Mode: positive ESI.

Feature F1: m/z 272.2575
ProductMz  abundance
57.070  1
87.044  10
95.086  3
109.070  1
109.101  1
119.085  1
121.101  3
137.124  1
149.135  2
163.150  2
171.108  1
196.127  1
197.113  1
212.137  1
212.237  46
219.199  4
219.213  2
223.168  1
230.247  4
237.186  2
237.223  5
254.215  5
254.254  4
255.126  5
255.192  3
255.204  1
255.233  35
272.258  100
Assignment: Ion C16H34NO2+, likely [M+H]+ of C16H33NO2; structure open. tR 1.2 min.
Fragment ions: 87.044: C4H7O2+ loss of C12H27N | 95.086: C7H11+ loss of C9H23NO2 | 121.101: C9H13+ loss of C7H21NO2 | 212.237: C14H30N+ loss of C2H4O2 | 230.247: C14H32NO+ loss of C2H2O | 255.233: C16H31O2+ loss of NH3 | 272.258: precursor
Chance of each structure for C16H33NO2 [M+H]+: 13% CCCCCCCCCCCCNCCOC(C)=O (in silico) | 87% something else

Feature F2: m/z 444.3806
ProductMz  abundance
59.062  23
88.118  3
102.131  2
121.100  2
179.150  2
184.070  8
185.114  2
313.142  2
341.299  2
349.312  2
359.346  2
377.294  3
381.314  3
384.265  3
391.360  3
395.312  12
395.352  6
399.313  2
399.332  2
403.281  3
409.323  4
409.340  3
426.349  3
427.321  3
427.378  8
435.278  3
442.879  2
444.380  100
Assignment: No annotation. tR 2.9 min.

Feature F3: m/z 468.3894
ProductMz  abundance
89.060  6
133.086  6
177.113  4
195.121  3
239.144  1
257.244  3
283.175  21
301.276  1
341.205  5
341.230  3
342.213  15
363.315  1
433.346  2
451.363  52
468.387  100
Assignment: Ion C24H54NO7+, likely [M+NH4]+ of C24H50O7; structure open. Likely class: Organooxygen compounds. tR 1.7 min.
Fragment ions: 283.175: C12H27O7+ loss of C12H27N | 451.363: C24H51O7+ loss of NH3 | 468.387: precursor
Chance of each structure for C24H50O7 [M+NH4]+: 34% Hexaethylene glycol monododecyl ether, CCCCCCCCCCCCOCCOCCOCCOCCOCCOCCO | 4% CCCCCCCCCCC(C)OCCOCCOCCOCCOCCOCCO (in silico) | 3% CCCCCCCC(CCCC)OCCOCCOCCOCCOCCOCCO | 59% something else

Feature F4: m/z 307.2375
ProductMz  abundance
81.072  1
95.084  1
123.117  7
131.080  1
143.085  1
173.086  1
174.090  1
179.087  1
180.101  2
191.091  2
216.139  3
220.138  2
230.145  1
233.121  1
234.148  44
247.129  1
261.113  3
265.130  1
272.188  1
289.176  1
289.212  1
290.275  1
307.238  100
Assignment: Ion formula C18H31N2O2+; adduct and structure open. tR 0.5 min.
Fragment ions: 123.117: C9H15+ loss of C9H16N2O2 | 180.101: C10H14NO2+ loss of C8H17N | 234.148: C14H20NO2+ loss of C4H11N | 307.238: precursor
Chance of each structure for C18H30N2O2 [M+H]+: 6% CC1CCC2C(=O)N(C3CC(C)(C)NC(C)(C)C3)C(=O)C2C1 | 6% CC1(C)CC(=O)C(C=NC2CC(C)(C)NC(C)(C)C2)=C(O)C1 | 5% CC1CCCc2c1c(O)n(C1CC(C)(C)NC(C)(C)C1)c2O | 83% something else

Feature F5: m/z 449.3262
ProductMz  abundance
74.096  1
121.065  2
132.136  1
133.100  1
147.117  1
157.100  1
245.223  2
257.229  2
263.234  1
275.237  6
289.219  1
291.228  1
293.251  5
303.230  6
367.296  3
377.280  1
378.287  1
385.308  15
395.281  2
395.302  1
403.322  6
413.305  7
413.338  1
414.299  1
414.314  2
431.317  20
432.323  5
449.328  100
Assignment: Ion formula C27H45O5+; adduct and structure open. tR 1.0 min.
Fragment ions: 121.065: C8H9O+ | 133.100: C10H13+ | 147.117: C11H15+ | 275.237: C19H31O+ loss of C8H14O4 | 303.230: C20H31O2+ loss of C7H14O3 | 385.308: C26H41O2+ loss of CH2O2 + H2O | 395.281: C23H39O5+ loss of C4H6 | 403.322: C26H43O3+ loss of CH2O2 | 413.305: C27H41O3+ loss of 2 H2O | 431.317: C27H43O4+ loss of H2O | 449.328: precursor

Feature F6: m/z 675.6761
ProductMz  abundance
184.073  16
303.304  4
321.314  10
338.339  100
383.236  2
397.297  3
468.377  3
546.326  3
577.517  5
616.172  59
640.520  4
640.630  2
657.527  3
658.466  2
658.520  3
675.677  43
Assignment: Ion formula C44H87N2O2+; adduct and structure open. tR 4.5 min.
Fragment ions: 303.304: C22H39+ | 321.314: C22H41O+ | 338.339: C22H44NO+ | 675.677: precursor

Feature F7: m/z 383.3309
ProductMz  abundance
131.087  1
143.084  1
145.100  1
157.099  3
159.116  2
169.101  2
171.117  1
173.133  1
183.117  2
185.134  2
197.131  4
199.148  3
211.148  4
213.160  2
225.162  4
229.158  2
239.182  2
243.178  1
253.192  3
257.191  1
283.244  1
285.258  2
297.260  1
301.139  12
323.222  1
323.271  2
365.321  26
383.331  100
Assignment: Ion formula C27H43O+; adduct and structure open. Likely class: Steroids and steroid derivatives. tR 3.9 min.
Fragment ions: 159.116: C12H15+ | 169.101: C13H13+ | 173.133: C13H17+ | 183.117: C14H15+ | 197.131: C15H17+ loss of C12H26O | 199.148: C15H19+ loss of C12H24O | 211.148: C16H19+ loss of C11H24O | 229.158: C16H21O+ loss of C11H22 | 257.191: C18H25O+ loss of C9H18 | 285.258: C21H33+ loss of C6H10O | 323.271: C24H35+ loss of C3H8O | 365.321: C27H41+ loss of H2O | 383.331: precursor
Chance of each structure: 14% CC(C)CCCC(C)C1CC=C2C3=C(CCC21C)C1(C)CCC(O)CC1=CC3 as [M+H]+ | 4% Cholesta-5,7-diene-1,3-diol, CC(C)CCCC(C)C1CCC2C3=CC=C4CC(O)CC(O)C4(C)C3CCC21C as [M+H-H2O]+ | 3% 7alpha,12alpha-dihydroxy-5beta-cholestan-3-one, CC(C)CCCC(C)C1CCC2C3C(O)CC4CC(=O)CCC4(C)C3CC(O)C12C as [M+H-2H2O]+ | 79% something else

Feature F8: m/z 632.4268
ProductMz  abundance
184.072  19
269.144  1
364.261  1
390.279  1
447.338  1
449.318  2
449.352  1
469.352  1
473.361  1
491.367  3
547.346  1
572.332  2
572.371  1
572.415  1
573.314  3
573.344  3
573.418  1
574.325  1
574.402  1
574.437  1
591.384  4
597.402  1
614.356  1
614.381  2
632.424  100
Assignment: Ion formula C33H63NO8P+; adduct and structure open. tR 2.2 min.
Fragment ions: 184.072: C5H15NO4P+ | 364.261: C18H39NO4P+ | 491.367: C30H52O3P+ loss of C3H11NO5 | 572.371: C30H55NO7P+ loss of C3H8O | 632.424: precursor

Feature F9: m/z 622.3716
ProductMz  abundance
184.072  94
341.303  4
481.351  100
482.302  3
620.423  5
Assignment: Ion formula C30H57NO10P+; adduct and structure open. Likely class: Glycerophospholipids. tR 2.8 min.
Fragment ions: 184.072: C5H15NO4P+ | 481.351: C28H49O6+ loss of C2H8NO4P

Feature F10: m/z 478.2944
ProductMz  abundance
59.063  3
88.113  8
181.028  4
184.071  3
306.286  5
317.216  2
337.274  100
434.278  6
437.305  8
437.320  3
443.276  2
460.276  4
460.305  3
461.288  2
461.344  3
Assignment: LPE 18:2, C23H44NO7P, [M+H]+; lysophosphatidylethanolamine by its class-specific fragments. tR 1.4 min.
Fragment ions: 337.274: C21H37O3+ loss of C2H8NO4P

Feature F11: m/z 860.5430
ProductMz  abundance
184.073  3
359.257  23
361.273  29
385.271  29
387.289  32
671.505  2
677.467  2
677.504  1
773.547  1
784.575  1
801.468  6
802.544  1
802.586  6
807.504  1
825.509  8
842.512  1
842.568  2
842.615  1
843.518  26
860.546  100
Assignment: Ion C48H79NO10P+, likely [M+NH4]+ of C48H75O10P; structure open. Likely class: Glycerophospholipids. tR 4.5 min.
Fragment ions: 184.073: C5H15NO4P+ | 359.257: C23H35O3+ | 361.273: C23H37O3+ | 387.289: C25H39O3+ | 677.467: C43H66O4P+ loss of C5H13NO6 | 801.468: C45H70O10P+ loss of C3H9N | 825.509: C48H74O9P+ loss of H2O + NH3 | 843.518: C48H76O10P+ loss of NH3 | 860.546: precursor

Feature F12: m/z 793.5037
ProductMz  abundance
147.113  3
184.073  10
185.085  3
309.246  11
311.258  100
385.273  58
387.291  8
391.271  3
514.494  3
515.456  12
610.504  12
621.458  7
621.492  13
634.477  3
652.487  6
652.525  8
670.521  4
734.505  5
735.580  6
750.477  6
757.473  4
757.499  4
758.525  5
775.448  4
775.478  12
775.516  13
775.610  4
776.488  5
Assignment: Ion formula C44H74O10P+; adduct and structure open. Likely class: Glycerophospholipids. tR 4.5 min.
Fragment ions: 184.073: C9H12O4+• | 311.258: C19H35O3+ | 387.291: C25H39O3+ | 515.456: C31H64O3P+

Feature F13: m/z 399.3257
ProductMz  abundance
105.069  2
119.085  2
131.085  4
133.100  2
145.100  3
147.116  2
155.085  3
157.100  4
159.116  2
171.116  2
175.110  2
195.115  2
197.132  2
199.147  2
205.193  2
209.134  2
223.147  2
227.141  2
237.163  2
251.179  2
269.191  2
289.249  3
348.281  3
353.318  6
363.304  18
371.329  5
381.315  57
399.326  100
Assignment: Ion formula C27H43O2+; adduct and structure open. tR 3.3 min.
Fragment ions: 131.085: C10H11+ | 155.085: C12H11+ | 157.100: C12H13+ | 353.318: C26H41+ loss of CH2O2 | 363.304: C27H39+ loss of 2 H2O | 371.329: C26H43O+ loss of CO | 381.315: C27H41O+ loss of H2O | 399.326: precursor
Chance of each structure for C27H42O2 [M+H]+: 9% CC(C)CCCC(C)C1CCC2C3=CC=C4CC(O)C5OC5C4(C)C3CCC21C | 4% C=C1C(=CC=C2CCCC3(C)C2CCC3C(C)CCCC(C)C)CC2(O)CC1O2 | 3% CC(C)CCCC(C)C1CC=C2C3=C(CCC21C)C1(C)CCC(O)CC1CC3=O | 84% something else

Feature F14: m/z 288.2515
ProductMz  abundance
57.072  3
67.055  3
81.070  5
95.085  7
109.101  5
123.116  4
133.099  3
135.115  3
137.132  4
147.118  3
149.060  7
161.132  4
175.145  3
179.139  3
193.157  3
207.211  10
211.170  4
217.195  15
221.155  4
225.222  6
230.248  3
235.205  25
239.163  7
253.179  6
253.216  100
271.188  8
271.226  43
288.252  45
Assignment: Ion C16H34NO3+, likely [M+NH4]+ of C16H30O3; structure open. tR 0.8 min.
Fragment ions: 81.070: C6H9+ | 95.085: C7H11+ loss of C9H23NO3 | 109.101: C8H13+ loss of C8H21NO3 | 207.211: C15H27+ loss of CH7NO3 | 217.195: C16H25+ loss of H9NO3 | 225.222: C15H29O+ loss of CH5NO2 | 235.205: C16H27O+ loss of 2 H2O + NH3 | 253.216: C16H29O2+ loss of H2O + NH3 | 271.226: C16H31O3+ loss of NH3 | 288.252: precursor

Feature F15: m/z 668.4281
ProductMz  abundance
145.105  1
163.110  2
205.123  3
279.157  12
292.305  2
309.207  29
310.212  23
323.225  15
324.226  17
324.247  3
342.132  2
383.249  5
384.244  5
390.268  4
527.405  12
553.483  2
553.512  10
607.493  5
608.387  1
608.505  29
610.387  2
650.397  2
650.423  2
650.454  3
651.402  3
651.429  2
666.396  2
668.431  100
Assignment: PE 31:5, C36H62NO8P, [M+H]+; phosphatidylethanolamine by its class-specific fragments. tR 3.2 min.
Fragment ions: 205.123: C13H17O2+ | 279.157: C16H23O4+ | 309.207: C18H29O4+ | 310.212: C18H30O4+• | 323.225: C22H29NO+• | 384.244: C21H37O4P+• | 610.387: C33H57NO7P+ loss of C3H6O | 651.402: C36H60O8P+ loss of NH3 | 668.431: precursor

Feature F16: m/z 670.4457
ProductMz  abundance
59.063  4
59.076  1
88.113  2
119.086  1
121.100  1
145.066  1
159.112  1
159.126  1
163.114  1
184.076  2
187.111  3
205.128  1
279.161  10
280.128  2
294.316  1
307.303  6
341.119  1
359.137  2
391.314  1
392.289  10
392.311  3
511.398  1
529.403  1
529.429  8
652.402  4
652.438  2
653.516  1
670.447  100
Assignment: Precursor ion composition C36H65NO8P+; no structure assigned. tR 3.9 min.
Fragment ions: 119.086: C9H11+ | 121.100: C9H13+ | 184.076: C12H10NO+ | 187.111: C13H15O+ | 294.316: C20H40N+ | 670.447: precursor

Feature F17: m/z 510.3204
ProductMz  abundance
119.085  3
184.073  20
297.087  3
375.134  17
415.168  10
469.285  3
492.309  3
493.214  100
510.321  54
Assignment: No annotation. tR 1.2 min.

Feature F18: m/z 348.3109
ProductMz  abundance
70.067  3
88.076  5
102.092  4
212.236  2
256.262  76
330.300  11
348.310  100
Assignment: Ion formula C19H42NO4+; adduct and structure open. tR 0.8 min.
Fragment ions: 88.076: C4H10NO+ | 102.092: C5H12NO+ | 256.262: C16H34NO+ loss of C3H8O3 | 330.300: C19H40NO3+ loss of H2O | 348.310: precursor

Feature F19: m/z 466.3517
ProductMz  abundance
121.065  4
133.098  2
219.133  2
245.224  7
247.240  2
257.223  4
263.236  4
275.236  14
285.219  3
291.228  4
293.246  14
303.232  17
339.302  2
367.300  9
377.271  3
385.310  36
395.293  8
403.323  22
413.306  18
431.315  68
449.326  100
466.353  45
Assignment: Ion C27H48NO5+, likely [M+NH4]+ of C27H44O5; structure open. tR 1.0 min.
Fragment ions: 121.065: C8H9O+ | 275.236: C19H31O+ loss of C8H17NO4 | 293.246: C19H33O2+ loss of C8H15NO3 | 303.232: C20H31O2+ loss of C7H17NO3 | 367.300: C26H39O+ loss of CH9NO4 | 385.310: C26H41O2+ loss of CH7NO3 | 395.293: C27H39O2+ loss of H9NO3 | 403.323: C26H43O3+ loss of CH5NO2 | 413.306: C27H41O3+ loss of 2 H2O + NH3 | 431.315: C27H43O4+ loss of H2O + NH3 | 449.326: C27H45O5+ loss of NH3 | 466.353: precursor

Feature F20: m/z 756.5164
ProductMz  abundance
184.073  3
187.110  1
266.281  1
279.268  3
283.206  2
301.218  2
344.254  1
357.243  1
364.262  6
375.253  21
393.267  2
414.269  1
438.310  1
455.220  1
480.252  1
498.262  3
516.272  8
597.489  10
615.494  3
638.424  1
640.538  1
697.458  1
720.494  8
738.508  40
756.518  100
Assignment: Ion formula C41H75NO9P+; adduct and structure open. Likely class: Glycerophospholipids. tR 4.3 min.
Fragment ions: 184.073: C5H15NO4P+ | 279.268: C19H35O+ | 375.253: C23H35O4+ | 498.262: C25H41NO7P+ | 516.272: C25H43NO8P+ | 597.489: C39H65O4+ loss of C2H10NO5P | 615.494: C39H67O5+ loss of C2H8NO4P | 720.494: C41H71NO7P+ loss of 2 H2O | 738.508: C41H73NO8P+ loss of H2O | 756.518: precursor

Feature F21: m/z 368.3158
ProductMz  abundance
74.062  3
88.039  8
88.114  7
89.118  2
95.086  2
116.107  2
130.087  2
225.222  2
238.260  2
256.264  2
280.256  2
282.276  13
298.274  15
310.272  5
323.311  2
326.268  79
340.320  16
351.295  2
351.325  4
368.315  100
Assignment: Ion formula C22H42NO3+; adduct and structure open. tR 3.5 min.
Fragment ions: 88.039: C3H6NO2+ | 298.274: C18H36NO2+ loss of C4H6O | 310.272: C19H36NO2+ loss of C3H6O | 326.268: C19H36NO3+ loss of C3H6 | 340.320: C21H42NO2+ loss of CO | 368.315: precursor

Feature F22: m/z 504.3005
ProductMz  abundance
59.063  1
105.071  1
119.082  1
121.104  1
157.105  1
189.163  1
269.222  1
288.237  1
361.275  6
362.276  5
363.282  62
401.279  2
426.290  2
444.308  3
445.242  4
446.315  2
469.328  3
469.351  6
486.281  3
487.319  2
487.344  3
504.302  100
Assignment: Unknown. tR 1.4 min.

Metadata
Sample origin: Mus musculus
Method: QTOF positive mode
Material: macrophages
Genotype: wild type
Dataset: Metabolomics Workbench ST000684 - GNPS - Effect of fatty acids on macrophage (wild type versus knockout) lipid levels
